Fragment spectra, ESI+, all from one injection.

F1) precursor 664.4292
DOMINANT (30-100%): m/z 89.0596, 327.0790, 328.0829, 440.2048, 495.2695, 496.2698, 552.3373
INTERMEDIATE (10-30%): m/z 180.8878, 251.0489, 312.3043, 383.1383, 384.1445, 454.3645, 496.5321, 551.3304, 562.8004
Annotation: No annotation. Eluted at 53 s. CE 50.

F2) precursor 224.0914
DOMINANT (30-100%): m/z 164.0706 [C9H10NO2+]
INTERMEDIATE (10-30%): m/z 136.0759 [C8H10NO+], 150.0551 [C8H8NO2+], 178.0871, 224.0920 [C11H14NO4+ (precursor)]
MINOR (0-10%): m/z 108.0813 [C7H10N+], 121.0525
Annotation: Composition C11H14NO4+; not identified further. Eluted at 54 s. CE 50.

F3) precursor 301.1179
DOMINANT (30-100%): m/z 227.1179 [C14H15N2O+], 241.0969 [C14H13N2O2+], 255.1124 [C15H15N2O2+]
INTERMEDIATE (10-30%): m/z 198.0786 [C12H10N2O+•], 211.0866 [C13H11N2O+], 212.0938 [C13H12N2O+•], 213.1028 [C13H13N2O+], 226.0739 [C13H10N2O2+•], 240.0890 [C14H12N2O2+•], 283.1064
MINOR (0-10%): m/z 197.0701 [C12H9N2O+], 199.1227 [C13H15N2+], 210.0916 [C14H12NO+], 225.0667, 227.0853, 229.0982, 239.0801, 301.1176 [C16H17N2O4+ (precursor)]
Annotation: Composition C16H17N2O4+; not identified further. Eluted at 54 s. CE 50.

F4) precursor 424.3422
DOMINANT (30-100%): m/z 57.0698 [C4H9+], 71.0854 [C5H11+], 85.0283 [C4H5O2+], 89.0596, 133.0859
INTERMEDIATE (10-30%): m/z 60.0808 [C3H10N+], 85.1010 [C6H13+]
MINOR (0-10%): m/z 55.0543 [C4H7+], 59.0491, 69.0699 [C5H9+], 73.0649 [C4H9O+], 95.0855, 130.0862, 177.1128, 239.1492, 402.8185, 406.2359, 424.3425 [C25H46NO4+ (precursor)]
Annotation: Composition C25H46NO4+; not identified further. Class: Fatty Acyls. Eluted at 54 s. CE 50.

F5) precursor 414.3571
DOMINANT (30-100%): m/z 85.0283 [C4H5O2+]
INTERMEDIATE (10-30%): m/z 414.3575 [C24H48NO4+ (precursor)]
MINOR (0-10%): m/z 60.0806 [C3H10N+], 89.0600, 133.0863, 290.7356
Annotation: Composition C24H48NO4+; not identified further. Class: Fatty Acyls. Eluted at 55 s. CE 50.

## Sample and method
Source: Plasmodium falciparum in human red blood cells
Acquired on: Thermo Orbitrap Exploris 240
Run details: health: infected; treatment: vehicle (DMSO); time: 8 h; material: red blood cells; strain: PfD7-GFP; chromatography: HILIC; Atlantis Premier BEH Z-HILIC (100 x 2.1mm, 1.7um)
Title: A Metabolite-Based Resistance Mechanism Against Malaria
